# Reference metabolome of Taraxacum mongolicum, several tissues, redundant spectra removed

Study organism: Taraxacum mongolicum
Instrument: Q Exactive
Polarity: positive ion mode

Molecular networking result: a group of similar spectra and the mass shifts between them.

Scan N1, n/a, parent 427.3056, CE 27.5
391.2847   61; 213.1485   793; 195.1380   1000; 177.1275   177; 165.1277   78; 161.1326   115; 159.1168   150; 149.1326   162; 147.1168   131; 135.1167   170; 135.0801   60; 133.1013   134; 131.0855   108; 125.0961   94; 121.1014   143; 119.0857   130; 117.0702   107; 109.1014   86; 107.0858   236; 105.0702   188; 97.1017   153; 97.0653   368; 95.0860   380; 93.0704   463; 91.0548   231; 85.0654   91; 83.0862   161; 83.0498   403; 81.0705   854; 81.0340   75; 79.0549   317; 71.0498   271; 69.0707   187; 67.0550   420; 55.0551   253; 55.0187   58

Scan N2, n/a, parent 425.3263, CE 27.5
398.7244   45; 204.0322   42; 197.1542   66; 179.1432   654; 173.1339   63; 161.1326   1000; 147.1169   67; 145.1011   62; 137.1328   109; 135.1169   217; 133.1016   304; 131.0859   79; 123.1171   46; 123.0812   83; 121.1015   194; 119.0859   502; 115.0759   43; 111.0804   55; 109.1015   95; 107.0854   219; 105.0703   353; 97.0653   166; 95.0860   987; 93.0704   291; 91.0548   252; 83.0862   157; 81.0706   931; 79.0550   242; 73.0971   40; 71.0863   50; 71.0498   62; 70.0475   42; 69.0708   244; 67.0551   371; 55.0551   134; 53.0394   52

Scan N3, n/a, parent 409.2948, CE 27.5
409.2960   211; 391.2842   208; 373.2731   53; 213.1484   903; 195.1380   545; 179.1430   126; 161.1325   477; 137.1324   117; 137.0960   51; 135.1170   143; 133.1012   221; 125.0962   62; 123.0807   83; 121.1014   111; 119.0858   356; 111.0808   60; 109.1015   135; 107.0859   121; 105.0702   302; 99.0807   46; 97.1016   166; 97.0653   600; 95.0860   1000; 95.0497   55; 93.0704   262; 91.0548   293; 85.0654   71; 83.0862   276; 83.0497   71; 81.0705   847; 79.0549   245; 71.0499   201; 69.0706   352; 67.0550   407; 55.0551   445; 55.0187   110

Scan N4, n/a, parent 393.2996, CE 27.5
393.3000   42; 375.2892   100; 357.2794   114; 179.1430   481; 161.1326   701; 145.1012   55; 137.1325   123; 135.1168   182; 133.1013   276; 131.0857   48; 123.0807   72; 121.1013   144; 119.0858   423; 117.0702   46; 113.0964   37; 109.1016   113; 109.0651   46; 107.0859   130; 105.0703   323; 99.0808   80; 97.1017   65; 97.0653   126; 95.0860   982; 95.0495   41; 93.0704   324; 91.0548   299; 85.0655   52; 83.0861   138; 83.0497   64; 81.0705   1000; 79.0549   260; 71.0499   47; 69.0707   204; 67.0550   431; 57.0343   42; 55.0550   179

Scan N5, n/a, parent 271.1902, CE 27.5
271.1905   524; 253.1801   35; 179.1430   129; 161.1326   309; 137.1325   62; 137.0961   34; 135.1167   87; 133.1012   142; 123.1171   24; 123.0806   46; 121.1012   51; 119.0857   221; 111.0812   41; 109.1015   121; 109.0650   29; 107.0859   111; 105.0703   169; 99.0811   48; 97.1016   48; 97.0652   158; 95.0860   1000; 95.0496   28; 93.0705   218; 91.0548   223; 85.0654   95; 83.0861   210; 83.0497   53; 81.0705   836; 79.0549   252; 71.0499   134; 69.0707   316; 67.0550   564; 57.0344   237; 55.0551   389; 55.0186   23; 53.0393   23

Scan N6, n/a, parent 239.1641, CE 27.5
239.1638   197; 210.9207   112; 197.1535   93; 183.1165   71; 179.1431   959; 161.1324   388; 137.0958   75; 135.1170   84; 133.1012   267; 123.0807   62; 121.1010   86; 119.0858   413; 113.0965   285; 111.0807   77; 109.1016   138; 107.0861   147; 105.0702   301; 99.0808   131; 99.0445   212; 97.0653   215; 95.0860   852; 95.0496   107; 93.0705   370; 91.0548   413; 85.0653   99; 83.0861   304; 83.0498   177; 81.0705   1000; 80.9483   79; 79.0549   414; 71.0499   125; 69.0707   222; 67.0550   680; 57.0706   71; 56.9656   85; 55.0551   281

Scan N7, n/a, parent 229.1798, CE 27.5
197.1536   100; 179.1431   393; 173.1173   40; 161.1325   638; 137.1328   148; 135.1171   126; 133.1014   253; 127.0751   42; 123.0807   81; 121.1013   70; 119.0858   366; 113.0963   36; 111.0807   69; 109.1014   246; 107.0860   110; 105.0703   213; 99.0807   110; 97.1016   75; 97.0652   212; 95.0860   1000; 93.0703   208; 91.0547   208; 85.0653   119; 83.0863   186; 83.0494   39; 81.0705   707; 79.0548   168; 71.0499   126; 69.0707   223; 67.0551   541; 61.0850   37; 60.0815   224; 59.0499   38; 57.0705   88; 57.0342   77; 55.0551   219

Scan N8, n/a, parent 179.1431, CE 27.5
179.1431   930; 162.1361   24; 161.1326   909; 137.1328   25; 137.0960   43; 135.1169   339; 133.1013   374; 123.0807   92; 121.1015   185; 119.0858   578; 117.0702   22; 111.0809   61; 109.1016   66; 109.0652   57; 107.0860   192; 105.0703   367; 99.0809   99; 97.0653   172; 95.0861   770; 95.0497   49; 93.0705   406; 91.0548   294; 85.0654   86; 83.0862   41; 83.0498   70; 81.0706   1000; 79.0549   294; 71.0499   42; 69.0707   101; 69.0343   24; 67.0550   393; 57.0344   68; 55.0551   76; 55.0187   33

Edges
N4 - N5: 122.1094 (+C9H14)
N2 - N4: 32.0267 (+CH4O)
N4 - N7: 164.1198 (+C11H16O)
N3 - N4: 15.9952 (+O)
N4 - N8: 214.1565 (+C12H22O3)
N4 - N6: 154.1355 (+C10H18O)
N1 - N4: 34.0060 (+H2O2)

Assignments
N4: [M+H]+ of C24H40O4. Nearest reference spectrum Deoxycholic acid, CC(CCC(=O)O)C1CCC2C3CCC4CC(O)CCC4(C)C3CC(O)C12C; the fit is partial, so an isomer is as likely. Class: Lipids and lipid-like molecules > Steroids and steroid derivatives.
N5: Ion formula C15H27O4+; adduct and structure open.
N2: Ion formula C25H45O5+; adduct and structure open.
N7: Peaks explained: 161.1325 C12H17+, 95.0860 C7H11+, 81.0705 C6H9+. Likely formula C13H24O3 ([M+H]+, ion C13H25O3+). (p = 0.95)
N3: Fragment formulas: 213.1484 C12H21O3+, 97.0653 C6H9O+, 95.0860 C7H11+, 81.0705 C6H9+. Ion formula C24H41O5+; adduct and structure open. (p = 0.99)
N8: Fragment formulas: 161.1326 C12H17+, 95.0861 C7H11+, 81.0706 C6H9+. Ion formula C12H19O+; adduct and structure open. (p = 1.00)
N6: Fragments: 179.1431 C12H19O+, 95.0860 C7H11+, 81.0705 C6H9+, 67.0550 C5H7+. Ion formula C14H23O3+; adduct and structure open. (p = 1.00)
N1: Assigned ions: 195.1380 C12H19O2+, 81.0705 C6H9+. Likely formula C24H42O6 ([M+H]+, ion C24H43O6+). (p = 0.78)
